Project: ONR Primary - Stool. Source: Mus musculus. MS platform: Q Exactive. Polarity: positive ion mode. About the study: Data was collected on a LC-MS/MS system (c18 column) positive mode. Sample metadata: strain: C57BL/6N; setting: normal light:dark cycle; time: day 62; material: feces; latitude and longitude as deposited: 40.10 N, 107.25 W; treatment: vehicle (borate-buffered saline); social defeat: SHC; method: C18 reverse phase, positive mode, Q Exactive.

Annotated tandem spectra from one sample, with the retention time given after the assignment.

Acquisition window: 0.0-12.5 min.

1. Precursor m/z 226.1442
strong (>30%): 76.0396 [C2H6NO2+] 109.1013 [C8H13+] 123.1170 [C9H15+]
medium (5-30%): 67.0547 [C5H7+] 69.0703 81.0702 [C6H9+] 107.0854 [C8H11+] 133.1014 [C10H13+ loss of C2H7NO3] 151.1120 [C10H15O+ loss of C2H5NO2] 158.0815 170.0817 180.1383 [C11H18NO+ loss of CH2O2] 226.1444 [C12H20NO3+ (precursor)]
weak (<5%): 83.0492 [C5H7O+] 109.0649 [C7H9O+] 110.1044 112.0759 124.0755 131.0853 208.1338
Annotation: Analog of *N=CC(=O)O with * = one 8:1 acyl chain; mass difference +28.0313, +C2H4. So [M+H]+ of C12H19NO3. The formula is firmer than the structure. Observed at 2.6 min.

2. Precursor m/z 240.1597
strong (>30%): 69.0702 [C5H9+] 76.0396 [C2H6NO2+] 81.0701 [C6H9+] 123.1169 [C9H15+] 137.1329 [C10H17+] 172.0971 [C8H14NO3+ loss of C5H8] 240.1595 [C13H22NO3+ (precursor)]
medium (5-30%): 83.0858 [C6H11+] 95.0854 [C7H11+] 97.0648 [C6H9O+] 109.0648 [C7H9O+] 121.1012 [C9H13+] 138.0914 [C8H12NO+] 147.1172 [C11H15+ loss of C2H7NO3] 165.1279 [C11H17O+ loss of C2H5NO2] 184.0972 [C9H14NO3+ loss of C4H8] 194.1539 [C12H20NO+ loss of CH2O2]
weak (<5%): 55.0547 57.0704 67.0546 105.0698 107.0856 112.0758 123.0803 [C8H11O+] 170.0813 181.0510 222.1501
Annotation: Likely formula C13H21NO3 ([M+H]+, ion C13H22NO3+). (p = 0.75). Observed at 2.8 min.
Candidates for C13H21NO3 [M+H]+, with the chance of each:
- CC(C)=CCCC(C)=CCC(=O)NCC(=O)O (in silico) (0.10)
- C=C(C)C(CC=C(C)C)CC(=O)NCC(=O)O (in silico) (0.04)
- something else (0.86)

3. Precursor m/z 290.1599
strong (>30%): 85.0286 [C4H5O2+] 111.0440 [C6H7O2+] 129.0547 [C6H9O3+] 290.1613 [C13H24NO6+ (precursor)]
medium (5-30%): 60.0812 [C3H10N+] 70.0655 [C4H8N+] 72.0813 [C4H10N+] 83.0493 [C5H7O+] 84.0810 [C5H10N+] 101.0599 [C5H9O2+] 147.0654 [C6H11O4+] 213.0756 [C10H13O5+ loss of C3H11NO] 231.0864 [C10H15O6+ loss of C3H9N] 272.1145
weak (<5%): 55.9267 56.0809 57.9402 68.0799 68.9600 73.9599 111.1076 144.1030 [C7H14NO2+] 183.0652
Annotation: Level 3: CAR 6:1;O2 | C13H23NO6 | [M+H]+. Observed at 0.5 min.

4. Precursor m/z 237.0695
strong (>30%): 133.0760 [C8H9N2+] 237.0694 [C11H13N2O2S+ (precursor)]
medium (5-30%): 84.0807 [C5H10N+] 86.9902 [C3H3OS+] 106.0653 [C7H8N+] 113.9674 191.0643 [C10H11N2S+ loss of CH2O2] 219.1492
weak (<5%): 60.9619 105.9112
Annotation: Composition C11H13N2O2S+; not identified further. (p = 0.97). Observed at 2.8 min.

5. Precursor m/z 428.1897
strong (>30%): 248.1259 [C12H19NNaO3+] 428.1893 [C18H31NNaO9+ (precursor)]
medium (5-30%): 203.0525 [C6H12NaO6+] 250.1412 [C12H21NNaO3+]
weak (<5%): 98.0214 249.1297
Annotation: Likely formula C18H31NO9 ([M+Na]+, ion C18H31NNaO9+). (p = 0.91). Observed at 2.6 min.

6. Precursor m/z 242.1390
strong (>30%): 57.0340 [C3H5O+] 76.0396 [C2H6NO2+] 93.0699 [C7H9+] 111.0806 [C7H11O+] 121.1012 [C9H13+] 139.1117 [C9H15O+] 149.0966 [C10H13O+ loss of C2H7NO3] 167.1068 [C10H15O2+ loss of C2H5NO2] 196.1330 [C11H18NO2+ loss of CH2O2] 242.1389 [C12H20NO4+ (precursor)]
medium (5-30%): 81.0701 [C6H9+] 107.0856 [C8H11+] 178.1226 [C11H16NO+ loss of CH2O2 + H2O] 186.1123 [C9H16NO3+ loss of C3H4O] 224.1290 [C12H18NO3+ loss of H2O]
weak (<5%): 58.9387 84.0806 95.0860 [C7H11+] 140.1070 [C8H14NO+] 171.0285 185.1176 [C10H17O3+ loss of C2H3NO]
Annotation: Composition C12H20NO4+; not identified further. (p = 1.00). Observed at 2.9 min.

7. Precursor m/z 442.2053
strong (>30%): 262.1414 [C13H21NNaO3+]
medium (5-30%): 203.0529 [C6H12NaO6+] 264.1567 [C13H23NNaO3+] 442.2052 [C19H33NNaO9+ (precursor)]
weak (<5%): 70.0655 72.0812 98.0217 206.1174 263.1443
Annotation: Likely formula C19H33NO9 ([M+Na]+, ion C19H33NNaO9+). (p = 0.94). Observed at 2.8 min.

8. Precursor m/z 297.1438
strong (>30%): 192.1019 [C11H14NO2+] 297.1440 [C14H21N2O5+ (precursor)]
medium (5-30%): 84.0809 [C5H10N+] 126.0551 [C6H8NO2+] 194.1177 [C11H16NO2+] 210.1124 [C11H16NO3+ loss of C3H5NO2] 255.1337 [C12H19N2O4+ loss of C2H2O]
weak (<5%): 70.0654 86.0965 [C5H12N+] 122.0600 130.0863 151.0849 152.0683 164.0703 197.0900 211.1440 253.1547 279.1333 [C14H19N2O4+ loss of H2O]
Annotation: Likely formula C14H20N2O5 ([M+H]+, ion C14H21N2O5+). (p = 0.86). Observed at 0.5 min.
Candidates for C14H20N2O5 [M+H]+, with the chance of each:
- CC(=O)NC(CCCCn1cc(O)c(=O)cc1C)C(=O)O (in silico) (0.10)
- CC(=O)NC(CCCCn1ccc(=O)c(O)c1C)C(=O)O (in silico) (0.05)
- CC(=O)NC(CCCCNCC(=O)c1ccco1)C(=O)O (in silico) (0.03)
- something else (0.82)

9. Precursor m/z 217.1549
strong (>30%): 72.0811 [C4H10N+]
medium (5-30%): 55.0547 [C4H7+] 70.0654 [C4H8N+] 84.0809 [C5H10N+] 100.0755 112.0758 116.0707 [C5H10NO2+]
weak (<5%): 74.0604 [C3H8NO+] 86.0601 101.0598 118.0862 [C5H12NO2+ loss of C5H9NO] 130.0866 142.1230 217.1558 [C10H21N2O3+ (precursor)]
Annotation: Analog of ValylIsoleucine (CCC(C)C(NC(=O)C(N)C(C)C)C(=O)O); mass difference -14.0157, -CH2. Likely C10H20N2O3, observed as [M+H]+. The link is tentative. Observed at 0.4 min.

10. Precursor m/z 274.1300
strong (>30%): 128.0706 [C6H10NO2+] 274.1298 [C13H16N5O2+ (precursor)]
medium (5-30%): 70.0655 [C4H8N+] 82.0653 [C5H8N+] 83.0495 [C5H7O+] 88.0393 [C3H6NO2+] 100.0760 [C5H10NO+] 110.0600 [C6H8NO+] 111.0441 [C6H7O2+]
weak (<5%): 55.0548 [C4H7+] 67.0545 91.0541 [C7H7+] 105.0699 [C8H9+] 129.0547 151.0758 197.0806
Annotation: Formula only (level 4): C13H15N5O2, [M+H]+. Observed at 2.3 min.

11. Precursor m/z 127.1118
strong (>30%): 57.0340 [C3H5O+ loss of C5H10] 109.1013 [C8H13+ loss of H2O] 127.1117 [C8H15O+ (precursor)]
medium (5-30%): 67.0547 [C5H7+ loss of C3H8O] 81.0700 [C6H9+ loss of C2H6O] 82.0653
weak (<5%): 86.0967 110.1046
Annotation: Composition C8H15O+; not identified further. Likely class: Organooxygen compounds. (p = 1.00). Observed at 2.3 min.

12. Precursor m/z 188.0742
strong (>30%): 84.0810 [C5H10N+] 142.0687 [C7H12NS+ loss of CH2O2] 188.0741 [C8H14NO2S+ (precursor)]
medium (5-30%): 57.0704 [C4H9+] 58.9955 [C2H3S+] 86.0061 [C3H4NS+] 86.9900 [C3H3OS+] 100.0758 [C5H10NO+ loss of C3H4OS] 101.0596 [C5H9O2+ loss of C3H5NS] 105.0006 [C3H5O2S+ loss of C5H9N] 146.0603 170.0598
weak (<5%): 55.0548 88.0217 88.1123 [C5H14N+ loss of C3O2S] 100.0216
Annotation: Composition C8H14NO2S+; not identified further. Likely class: Carboxylic acids and derivatives. (p = 0.98). Observed at 1.5 min.

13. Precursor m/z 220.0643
strong (>30%): 57.0704 [C4H9+] 84.0810 [C5H10N+] 100.0757 [C5H10NO+] 101.0420 [C5H9S+] 145.9908 [C4H4NO3S+ loss of C4H10O] 174.0585 [C7H12NO2S+ loss of CH2O2] 220.0641 [C8H14NO4S+ (precursor)]
medium (5-30%): 58.9955 [C2H3S+] 59.9908 [CH2NS+] 71.9905 [C2H2NS+] 99.9855 [C3H2NOS+] 118.9798 [C3H3O3S+] 146.0636 [C6H12NOS+ loss of C2H2O3]
weak (<5%): 56.0501 [C3H6N+] 74.9903 [C2H3OS+] 83.0730 90.0009 [C2H4NOS+] 102.0007 [C3H4NOS+] 105.0698 [C8H9+] 120.9955 [C3H5O3S+ loss of C5H9NO] 175.1528
Annotation: Likely formula C8H13NO4S ([M+H]+, ion C8H14NO4S+). (p = 0.98). Observed at 2.9 min.

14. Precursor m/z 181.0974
strong (>30%): 135.0919 [C8H11N2+ loss of CH2O2] 163.0870 [C9H11N2O+ loss of H2O] 181.0974 [C9H13N2O2+ (precursor)]
weak (<5%): 61.0788
Annotation: Composition C9H13N2O2+; not identified further. (p = 0.99). Observed at 2.1 min.

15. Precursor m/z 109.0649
strong (>30%): 79.0545 [C6H7+ loss of CH2O] 81.0701 [C6H9+ loss of CO]
medium (5-30%): 53.0392 [C4H5+ loss of C3H4O] 67.0547 [C5H7+ loss of C2H2O] 72.9375 109.0649 [C7H9O+ (precursor)]
weak (<5%): 55.0547 81.0338 [C5H5O+ loss of C2H4] 87.0041 90.9477
Annotation: Composition C7H9O+; not identified further. (p = 1.00). Observed at 2.4 min.

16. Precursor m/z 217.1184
strong (>30%): 70.0655 [C4H8N+] 72.0811 [C4H10N+] 84.0809 [C5H10N+] 101.0599 [C5H9O2+] 112.0757 [C6H10NO+] 116.0706 [C5H10NO2+] 130.0865 [C6H12NO2+ loss of C3H5NO2] 158.0810 [C7H12NO3+ loss of C2H5NO]
medium (5-30%): 56.0500 [C3H6N+] 74.0604 [C3H8NO+] 84.0446 [C4H6NO+] 86.0602 [C4H8NO+] 86.0968 [C5H12N+] 100.0757 [C5H10NO+] 115.0871 [C5H11N2O+] 129.1026 [C6H13N2O+ loss of C3H4O3] 142.1231 [C8H16NO+ loss of CHNO3] 154.0856 [C8H12NO2+ loss of CH5NO2] 154.1225 157.0976 [C7H13N2O2+ loss of C2H4O2] 171.1497 172.0966 [C8H14NO3+ loss of CH3NO] 174.1021 182.1177 199.1080 [C9H15N2O3+ loss of H2O] 200.0901 200.1284 217.1180 [C9H17N2O4+ (precursor)]
Annotation: Likely formula C9H16N2O4 ([M+H]+, ion C9H17N2O4+). (p = 0.97). Observed at 0.4 min.
Candidates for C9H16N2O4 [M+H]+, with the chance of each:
- 2,5-Bis(acetylamino)pentanoic acid, CC(=O)NCCCC(NC(C)=O)C(=O)O (0.21)
- something else (0.79)

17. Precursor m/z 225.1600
strong (>30%): 207.1496 [C12H19N2O+ loss of H2O] 225.1598 [C12H21N2O2+ (precursor)]
weak (<5%): 84.0812 131.0493 179.0851 179.1538 [C11H19N2+ loss of CH2O2] 197.8299
Annotation: Likely formula C12H20N2O2 ([M+H]+, ion C12H21N2O2+). (p = 0.94). Observed at 2.5 min.
Candidates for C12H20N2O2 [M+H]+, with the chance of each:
- 8-(1-methylimidazol-2-yl)octanoic acid, Cn1ccnc1CCCCCCCC(=O)O (0.15)
- something else (0.85)

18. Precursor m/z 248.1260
strong (>30%): 148.1121 [C10H14N+] 248.1258 [C12H19NNaO3+ (precursor)]
medium (5-30%): 55.0549 [C4H7+] 101.0597 [C5H9O2+]
weak (<5%): 54.0048 69.1019 98.0212 [C2H5NNaO2+] 100.0765 [C5H10NO+] 112.8778 126.1468 138.1244
Annotation: Composition C12H19NNaO3+; not identified further. Another ion of the same compound would help confirm this. (p = 0.96). Observed at 2.8 min.

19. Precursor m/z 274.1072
strong (>30%): 130.0499 [C5H8NO3+] 228.1021 [C14H14NO2+ loss of CH2O2] 274.1072 [C15H16NO4+ (precursor)]
medium (5-30%): 76.0219 172.0602 [C7H10NO4+]
weak (<5%): 52.9209 58.9957 71.9756 84.0445 [C4H6NO+] 98.9666 100.0754 [C5H10NO+] 128.0706 [C6H10NO2+] 201.0901 205.7591 256.0964 [C15H14NO3+ loss of H2O]
Annotation: Tentative composition C15H16NO4+. (p = 0.80). Observed at 2.6 min.

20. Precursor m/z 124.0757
strong (>30%): 124.0758 [C7H10NO+ (precursor)]
medium (5-30%): 67.0547 [C5H7+ loss of C2H3NO] 79.0545 [C6H7+ loss of CH3NO] 80.0496 [C5H6N+ loss of C2H4O] 95.0128 95.0491 [C6H7O+ loss of CH3N] 96.0446 [C5H6NO+ loss of C2H4] 96.0810 [C6H10N+ loss of CO] 106.0655 [C7H8N+ loss of H2O] 107.0491 [C7H7O+ loss of NH3]
weak (<5%): 68.0499 [C4H6N+ loss of C3H4O] 72.9373 73.9380 78.0342 [C5H4N+ loss of C2H6O] 81.0701 [C6H9+ loss of HNCO] 82.9154 83.0606 83.9298 90.9475 95.0605 95.0856 97.0079 112.0398 116.9722 120.0278
Annotation: Composition C7H10NO+; not identified further. (p = 1.00). Observed at 0.6 min.
